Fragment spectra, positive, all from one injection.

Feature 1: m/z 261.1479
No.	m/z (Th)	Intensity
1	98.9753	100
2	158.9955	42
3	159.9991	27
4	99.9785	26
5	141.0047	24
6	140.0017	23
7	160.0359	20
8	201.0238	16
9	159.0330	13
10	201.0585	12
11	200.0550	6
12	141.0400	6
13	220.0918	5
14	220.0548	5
Unknown. Retention 3.6 min.

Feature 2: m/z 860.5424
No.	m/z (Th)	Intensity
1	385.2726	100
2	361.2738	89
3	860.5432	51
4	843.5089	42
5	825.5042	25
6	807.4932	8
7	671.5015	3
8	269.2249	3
Ion formula C48H79NO10P+; adduct and structure open. Class: Glycerophospholipids. Retention 4.5 min.
Peak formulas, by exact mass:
  860.5432 precursor
  825.5042 C48H74O9P+ (loss of H2O + NH3)
  807.4932 C48H72O8P+ (loss of 2 H2O + NH3)
  361.2738 C23H37O3+

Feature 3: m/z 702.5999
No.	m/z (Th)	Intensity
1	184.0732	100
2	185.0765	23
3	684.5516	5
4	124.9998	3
Unknown. Retention 5.4 min.

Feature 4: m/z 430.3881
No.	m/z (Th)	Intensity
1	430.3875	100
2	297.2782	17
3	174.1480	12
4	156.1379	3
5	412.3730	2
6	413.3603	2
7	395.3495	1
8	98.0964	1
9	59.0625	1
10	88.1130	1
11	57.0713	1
Ion formula C25H52NO4+; adduct and structure open. Class: Fatty Acyls. Retention 4.2 min.
Peak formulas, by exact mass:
  430.3875 precursor
  413.3603 C25H49O4+ (loss of NH3)
  395.3495 C25H47O3+ (loss of H2O + NH3)
  297.2782 C19H37O2+ (loss of C6H15NO2)
  174.1480 C9H20NO2+
  156.1379 C9H18NO+
  98.0964 C6H12N+

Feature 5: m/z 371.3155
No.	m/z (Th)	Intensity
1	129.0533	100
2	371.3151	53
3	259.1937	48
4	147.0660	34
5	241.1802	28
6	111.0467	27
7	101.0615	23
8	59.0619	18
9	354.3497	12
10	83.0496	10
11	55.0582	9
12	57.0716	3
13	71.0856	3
Best ion formula, uncertain: C22H43O4+. Another ion of the same compound would help confirm this. Retention 4.2 min.
Peak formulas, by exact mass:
  371.3151 precursor
  241.1802 C14H25O3+ (loss of C8H18O)
  147.0660 C6H11O4+
  129.0533 C6H9O3+
  83.0496 C5H7O+

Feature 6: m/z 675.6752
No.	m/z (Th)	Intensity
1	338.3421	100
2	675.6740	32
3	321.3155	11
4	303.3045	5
Ion formula C44H87N2O2+; adduct and structure open. Class: Fatty Acyls. Retention 4.7 min.
Peak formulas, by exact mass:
  675.6740 precursor
  338.3421 C22H44NO+
  321.3155 C22H41O+
  303.3045 C22H39+

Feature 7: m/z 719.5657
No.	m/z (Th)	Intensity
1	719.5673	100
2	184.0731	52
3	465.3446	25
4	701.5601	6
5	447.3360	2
Ion C39H80N2O7P+, likely [M+H]+ of C39H79N2O7P; structure open. Retention 4.9 min.
Peak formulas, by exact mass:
  719.5673 precursor
  701.5601 C39H78N2O6P+ (loss of H2O)
  465.3446 C23H50N2O5P+
  184.0731 C5H15NO4P+

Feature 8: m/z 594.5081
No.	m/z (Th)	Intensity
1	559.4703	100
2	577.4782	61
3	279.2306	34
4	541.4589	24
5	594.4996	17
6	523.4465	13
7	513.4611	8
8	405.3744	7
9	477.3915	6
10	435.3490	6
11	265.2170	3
Ion C36H68NO5+, likely [M+NH4]+ of C36H64O5; structure open. Retention 3.5 min.
Peak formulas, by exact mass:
  577.4782 C36H65O5+ (loss of NH3)
  559.4703 C36H63O4+ (loss of H2O + NH3)
  541.4589 C36H61O3+ (loss of 2 H2O + NH3)
  523.4465 C36H59O2+ (loss of H9NO3)
  477.3915 C30H53O4+ (loss of C6H15NO)
  435.3490 C27H47O4+ (loss of C9H21NO)
  405.3744 C27H49O2+ (loss of C9H19NO3)
  279.2306 C18H31O2+

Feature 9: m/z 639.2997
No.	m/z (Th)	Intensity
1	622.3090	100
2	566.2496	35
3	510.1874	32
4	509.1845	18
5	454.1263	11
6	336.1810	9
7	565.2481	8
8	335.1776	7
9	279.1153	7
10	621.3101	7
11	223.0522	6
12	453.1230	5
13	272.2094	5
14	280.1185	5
Unknown. Retention 4.7 min.

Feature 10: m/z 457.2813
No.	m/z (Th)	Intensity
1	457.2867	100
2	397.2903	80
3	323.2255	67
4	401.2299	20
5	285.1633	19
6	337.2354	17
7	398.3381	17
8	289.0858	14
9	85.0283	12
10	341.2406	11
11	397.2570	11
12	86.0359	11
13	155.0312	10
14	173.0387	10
No confident match or formula. Retention 3.7 min.

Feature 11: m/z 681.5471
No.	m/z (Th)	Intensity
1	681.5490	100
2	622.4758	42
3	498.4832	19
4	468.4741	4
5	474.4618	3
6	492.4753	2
Not annotated. Retention 5.2 min.

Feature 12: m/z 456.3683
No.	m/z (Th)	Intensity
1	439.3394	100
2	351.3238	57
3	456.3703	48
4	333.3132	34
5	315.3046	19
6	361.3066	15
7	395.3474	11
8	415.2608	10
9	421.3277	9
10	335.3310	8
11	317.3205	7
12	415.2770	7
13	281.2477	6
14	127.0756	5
Ion C26H50NO5+, likely [M+NH4]+ of C26H46O5; structure open. Retention 4.0 min.
Candidates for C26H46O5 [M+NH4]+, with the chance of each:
  CCCCCCCCCCCCCCCCCC=C1CC(CO)(COC(C)=O)OC1=O, p=0.46
  not listed, p=0.54
Peak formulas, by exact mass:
  456.3703 precursor
  439.3394 C26H47O5+ (loss of NH3)
  421.3277 C26H45O4+ (loss of H2O + NH3)
  351.3238 C23H43O2+ (loss of C3H7NO3)
  335.3310 C23H43O+ (loss of C3H7NO4)
  333.3132 C23H41O+ (loss of C3H9NO4)
  317.3205 C23H41+ (loss of C3H9NO5)
  315.3046 C23H39+ (loss of C3H11NO5)
  281.2477 C18H33O2+ (loss of C8H17NO3)
  127.0756 C7H11O2+

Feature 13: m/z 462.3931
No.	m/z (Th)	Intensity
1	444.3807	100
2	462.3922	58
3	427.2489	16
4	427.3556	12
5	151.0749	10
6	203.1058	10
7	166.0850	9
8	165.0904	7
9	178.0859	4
Best ion formula, uncertain: C29H52NO3+. Retention 4.5 min.
Peak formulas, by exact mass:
  462.3922 precursor
  444.3807 C29H50NO2+ (loss of H2O)
  427.3556 C29H47O2+ (loss of H2O + NH3)
  203.1058 C13H15O2+
  178.0859 C10H12NO2+
  166.0850 C9H12NO2+
  165.0904 C10H13O2+
  151.0749 C9H11O2+

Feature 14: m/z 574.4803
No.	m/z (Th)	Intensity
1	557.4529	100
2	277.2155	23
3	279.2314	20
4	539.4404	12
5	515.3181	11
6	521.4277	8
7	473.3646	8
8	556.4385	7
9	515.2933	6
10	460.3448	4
Ion formula C36H64NO4+; adduct and structure open. Retention 3.5 min.
Peak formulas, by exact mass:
  557.4529 C36H61O4+ (loss of NH3)
  473.3646 C30H49O4+ (loss of C6H15N)
  279.2314 C18H31O2+
  277.2155 C18H29O2+

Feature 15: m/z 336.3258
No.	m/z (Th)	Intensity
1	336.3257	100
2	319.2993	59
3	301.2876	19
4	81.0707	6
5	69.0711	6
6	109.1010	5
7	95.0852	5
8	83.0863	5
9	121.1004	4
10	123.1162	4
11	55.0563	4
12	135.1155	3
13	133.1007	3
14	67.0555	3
Ion formula C22H42NO+; adduct and structure open. Retention 3.8 min.
Peak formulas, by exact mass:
  336.3257 precursor
  319.2993 C22H39O+ (loss of NH3)
  301.2876 C22H37+ (loss of H2O + NH3)
  135.1155 C10H15+
  133.1007 C10H13+
  123.1162 C9H15+
  121.1004 C9H13+
  109.1010 C8H13+
  95.0852 C7H11+
  83.0863 C6H11+
  81.0707 C6H9+

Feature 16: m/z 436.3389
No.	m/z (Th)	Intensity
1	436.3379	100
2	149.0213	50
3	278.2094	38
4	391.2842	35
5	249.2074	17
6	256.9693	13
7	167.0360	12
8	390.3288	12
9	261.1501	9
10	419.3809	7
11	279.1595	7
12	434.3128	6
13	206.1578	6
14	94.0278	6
No confident match or formula. Retention 3.8 min.

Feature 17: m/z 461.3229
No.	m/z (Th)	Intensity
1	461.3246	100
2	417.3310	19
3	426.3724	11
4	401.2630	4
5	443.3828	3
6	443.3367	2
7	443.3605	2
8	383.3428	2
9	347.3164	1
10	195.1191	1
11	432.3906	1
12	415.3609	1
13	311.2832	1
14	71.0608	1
Ion C26H46NaO5+, likely [M+Na]+ of C26H46O5; structure open. Another ion of the same compound would help confirm this. Retention 4.0 min.
Peak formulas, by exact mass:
  461.3246 precursor
  417.3310 C25H46NaO3+ (loss of CO2)
  401.2630 C23H38NaO4+ (loss of C3H8O)
  347.3164 C20H43O4+ (loss of C6H3NaO)

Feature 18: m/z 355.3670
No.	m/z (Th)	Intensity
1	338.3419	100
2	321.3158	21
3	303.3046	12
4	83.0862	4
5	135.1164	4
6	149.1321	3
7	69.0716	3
Best ion formula, uncertain: C22H47N2O+. Retention 4.7 min.
Peak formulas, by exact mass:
  338.3419 C22H44NO+ (loss of NH3)

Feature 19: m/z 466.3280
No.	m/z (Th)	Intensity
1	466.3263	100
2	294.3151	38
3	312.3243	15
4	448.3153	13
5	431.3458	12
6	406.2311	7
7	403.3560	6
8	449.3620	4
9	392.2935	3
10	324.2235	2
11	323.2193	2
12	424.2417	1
Ion C23H49NO6P+, likely [M+H]+ of C23H48NO6P; structure open. Class: Glycerophospholipids. Retention 3.1 min.
Peak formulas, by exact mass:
  466.3263 precursor
  448.3153 C23H47NO5P+ (loss of H2O)
  392.2935 C20H43NO4P+ (loss of C3H6O2)
  312.3243 C20H42NO+ (loss of C3H7O5P)
  294.3151 C20H40N+ (loss of C3H9O6P)

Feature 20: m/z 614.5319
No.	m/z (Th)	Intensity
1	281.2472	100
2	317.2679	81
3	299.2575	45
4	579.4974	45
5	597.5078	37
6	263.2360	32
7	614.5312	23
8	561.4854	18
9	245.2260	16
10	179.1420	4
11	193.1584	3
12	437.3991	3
Ion C36H72NO6+, likely [M+NH4]+ of C36H68O6; structure open. Retention 3.1 min.
Peak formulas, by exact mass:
  614.5312 precursor
  597.5078 C36H69O6+ (loss of NH3)
  579.4974 C36H67O5+ (loss of H2O + NH3)
  561.4854 C36H65O4+ (loss of 2 H2O + NH3)
  317.2679 C18H37O4+
  299.2575 C18H35O3+
  281.2472 C18H33O2+
  263.2360 C18H31O+
  245.2260 C18H29+

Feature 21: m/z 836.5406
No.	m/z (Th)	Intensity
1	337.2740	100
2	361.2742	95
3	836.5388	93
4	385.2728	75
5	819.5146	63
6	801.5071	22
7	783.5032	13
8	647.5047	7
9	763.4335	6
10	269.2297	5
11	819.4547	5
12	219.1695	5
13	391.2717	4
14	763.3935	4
Ion C46H79NO10P+, likely [M+NH4]+ of C46H75O10P; structure open. Class: Glycerophospholipids. Retention 4.5 min.
Peak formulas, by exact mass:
  836.5388 precursor
  819.5146 C46H76O10P+ (loss of NH3)
  801.5071 C46H74O9P+ (loss of H2O + NH3)
  783.5032 C42H74NO10P+•
  361.2742 C23H37O3+
  337.2740 C21H37O3+

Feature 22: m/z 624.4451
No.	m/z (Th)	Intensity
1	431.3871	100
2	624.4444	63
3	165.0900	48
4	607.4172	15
Ion C35H62NO8+, likely [M+NH4]+ of C35H58O8; structure open. Class: Prenol lipids. Retention 3.0 min.
Candidates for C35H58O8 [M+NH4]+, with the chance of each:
  Cc1c(C)c2c(c(C)c1OC1OC(C(=O)O)C(O)C(O)C1O)CCC(C)(CCCC(C)CCCC(C)CCCC(C)C)O2 (in silico), p=0.23
  not listed, p=0.77
Peak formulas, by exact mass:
  624.4444 precursor
  607.4172 C35H59O8+ (loss of NH3)
  431.3871 C29H51O2+ (loss of C6H11NO6)
  165.0900 C10H13O2+

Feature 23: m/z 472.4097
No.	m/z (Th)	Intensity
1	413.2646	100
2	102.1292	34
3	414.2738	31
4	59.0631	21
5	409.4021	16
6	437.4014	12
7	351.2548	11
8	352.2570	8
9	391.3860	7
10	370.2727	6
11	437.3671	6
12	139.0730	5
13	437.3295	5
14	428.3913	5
No confident match or formula. Retention 4.2 min.

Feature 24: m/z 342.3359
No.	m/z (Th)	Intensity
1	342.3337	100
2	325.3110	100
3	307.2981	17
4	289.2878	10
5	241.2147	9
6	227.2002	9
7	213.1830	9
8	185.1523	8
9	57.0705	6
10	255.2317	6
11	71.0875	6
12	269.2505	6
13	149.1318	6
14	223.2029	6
Ion formula C21H44NO2+; adduct and structure open. Retention 4.0 min.
Candidates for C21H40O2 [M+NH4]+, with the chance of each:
  10-[(1R,2S)-2-octylcyclopropyl]decanoic acid, CCCCCCCCC1CC1CCCCCCCCCC(=O)O, p=0.17
  CCCCCCC1CC1CCCCCCCCCCCC(=O)O (in silico), p=0.07
  not listed, p=0.76
Peak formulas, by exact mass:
  342.3337 precursor
  325.3110 C21H41O2+ (loss of NH3)
  307.2981 C21H39O+ (loss of H2O + NH3)
  289.2878 C21H37+ (loss of 2 H2O + NH3)
  255.2317 C16H31O2+ (loss of C5H13N)
  241.2147 C15H29O2+ (loss of C6H15N)
  227.2002 C14H27O2+ (loss of C7H17N)
  185.1523 C11H21O2+ (loss of C10H23N)
  149.1318 C11H17+ (loss of C10H27NO2)
  57.0705 C4H9+

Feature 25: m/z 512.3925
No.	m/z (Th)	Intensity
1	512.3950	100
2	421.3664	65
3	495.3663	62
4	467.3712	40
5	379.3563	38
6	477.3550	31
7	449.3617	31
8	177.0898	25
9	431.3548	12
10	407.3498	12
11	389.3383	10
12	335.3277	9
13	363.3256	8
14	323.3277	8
Ion C29H54NO6+, likely [M+NH4]+ of C29H50O6; structure open. Retention 3.8 min.
Peak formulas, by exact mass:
  512.3950 precursor
  495.3663 C29H51O6+ (loss of NH3)
  477.3550 C29H49O5+ (loss of H2O + NH3)
  467.3712 C28H51O5+ (loss of CH3NO)
  449.3617 C28H49O4+ (loss of CH5NO2)
  421.3664 C27H49O3+ (loss of C2H5NO3)
  407.3498 C26H47O3+ (loss of C3H7NO3)
  389.3383 C26H45O2+ (loss of C3H9NO4)
  379.3563 C25H47O2+ (loss of C4H7NO4)
  363.3256 C24H43O2+ (loss of C5H11NO4)
  177.0898 C11H13O2+

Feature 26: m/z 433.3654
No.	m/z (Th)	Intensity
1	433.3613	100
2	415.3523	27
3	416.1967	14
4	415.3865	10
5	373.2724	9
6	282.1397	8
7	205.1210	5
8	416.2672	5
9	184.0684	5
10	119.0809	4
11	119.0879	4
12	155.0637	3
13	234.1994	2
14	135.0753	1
Not annotated. Retention 3.4 min.

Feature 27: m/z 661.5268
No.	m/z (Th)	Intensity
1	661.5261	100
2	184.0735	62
Ion C36H74N2O6P+, likely [M+H]+ of C36H73N2O6P; structure open. Class: Sphingolipids. Retention 4.8 min.
Peak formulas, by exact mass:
  661.5261 precursor
  184.0735 C5H15NO4P+

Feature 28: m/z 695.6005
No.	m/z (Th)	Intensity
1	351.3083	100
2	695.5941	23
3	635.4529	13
No annotation. Retention 3.2 min.

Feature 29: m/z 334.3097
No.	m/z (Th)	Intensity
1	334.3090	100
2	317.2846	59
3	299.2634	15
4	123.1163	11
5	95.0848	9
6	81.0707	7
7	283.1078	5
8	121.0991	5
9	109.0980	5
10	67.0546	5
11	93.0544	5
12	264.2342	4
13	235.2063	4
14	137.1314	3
Ion formula C22H40NO+; adduct and structure open. Retention 3.3 min.
Peak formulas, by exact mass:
  334.3090 precursor
  317.2846 C22H37O+ (loss of NH3)
  235.2063 C16H27O+ (loss of C6H13N)
  137.1314 C10H17+ (loss of C12H23NO)
  123.1163 C9H15+
  95.0848 C7H11+
  81.0707 C6H9+
  67.0546 C5H7+

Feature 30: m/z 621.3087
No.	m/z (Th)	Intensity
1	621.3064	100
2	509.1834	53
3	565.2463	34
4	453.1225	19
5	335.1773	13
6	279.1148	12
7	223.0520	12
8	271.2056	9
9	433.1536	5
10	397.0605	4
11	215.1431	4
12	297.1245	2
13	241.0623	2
Ion C33H51O7P2+, likely [M+H]+ of C33H50O7P2; structure open. Class: Benzene and substituted derivatives. Retention 4.7 min.
Candidates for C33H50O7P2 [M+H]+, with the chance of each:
  CC(C)(C)c1ccc(OP2OCC3(CO2)COP(=O)(Oc2ccc(C(C)(C)C)cc2C(C)(C)C)OC3)c(C(C)(C)C)c1, p=0.30
  CC(C)(C)c1ccc(OP2(=O)OCC3(CO2)COP(=O)(c2ccc(C(C)(C)C)cc2C(C)(C)C)OC3)c(C(C)(C)C)c1 (in silico), p=0.04
  not listed, p=0.66
Peak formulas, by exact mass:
  621.3064 precursor
  565.2463 C29H43O7P2+ (loss of C4H8)
  509.1834 C25H35O7P2+ (loss of C8H16)
  453.1225 C21H27O7P2+ (loss of C12H24)
  433.1536 C19H31O7P2+ (loss of C14H20)
  397.0605 C17H19O7P2+
  271.2056 C19H27O+
  223.0520 C11H12O3P+
  215.1431 C15H19O+

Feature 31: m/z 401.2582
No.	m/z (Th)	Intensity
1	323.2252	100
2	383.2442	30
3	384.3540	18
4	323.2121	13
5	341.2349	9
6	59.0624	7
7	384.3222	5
Unknown. Retention 3.2 min.

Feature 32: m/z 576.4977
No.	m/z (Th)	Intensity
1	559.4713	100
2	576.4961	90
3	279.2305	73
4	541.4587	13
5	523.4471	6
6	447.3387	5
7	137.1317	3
Ion C36H66NO4+, likely [M+NH4]+ of C36H62O4; structure open. Class: Fatty Acyls. Retention 4.2 min.
Peak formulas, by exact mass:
  576.4961 precursor
  559.4713 C36H63O4+ (loss of NH3)
  541.4587 C36H61O3+ (loss of H2O + NH3)
  523.4471 C36H59O2+ (loss of 2 H2O + NH3)
  279.2305 C18H31O2+

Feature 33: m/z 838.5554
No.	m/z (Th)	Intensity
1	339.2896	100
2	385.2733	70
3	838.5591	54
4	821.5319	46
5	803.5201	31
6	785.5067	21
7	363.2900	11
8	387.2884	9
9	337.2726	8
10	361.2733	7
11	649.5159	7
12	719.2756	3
Best ion formula, uncertain: C46H81NO10P+. Retention 5.0 min.
Peak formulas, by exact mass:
  838.5591 precursor
  821.5319 C46H78O10P+ (loss of NH3)
  803.5201 C46H76O9P+ (loss of H2O + NH3)
  785.5067 C46H74O8P+ (loss of 2 H2O + NH3)
  387.2884 C25H39O3+
  363.2900 C23H39O3+
  361.2733 C23H37O3+
  339.2896 C21H39O3+
  337.2726 C21H37O3+

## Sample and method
Sample origin: Homo sapiens
Sample metadata: clinical group: Coats disease
Dataset: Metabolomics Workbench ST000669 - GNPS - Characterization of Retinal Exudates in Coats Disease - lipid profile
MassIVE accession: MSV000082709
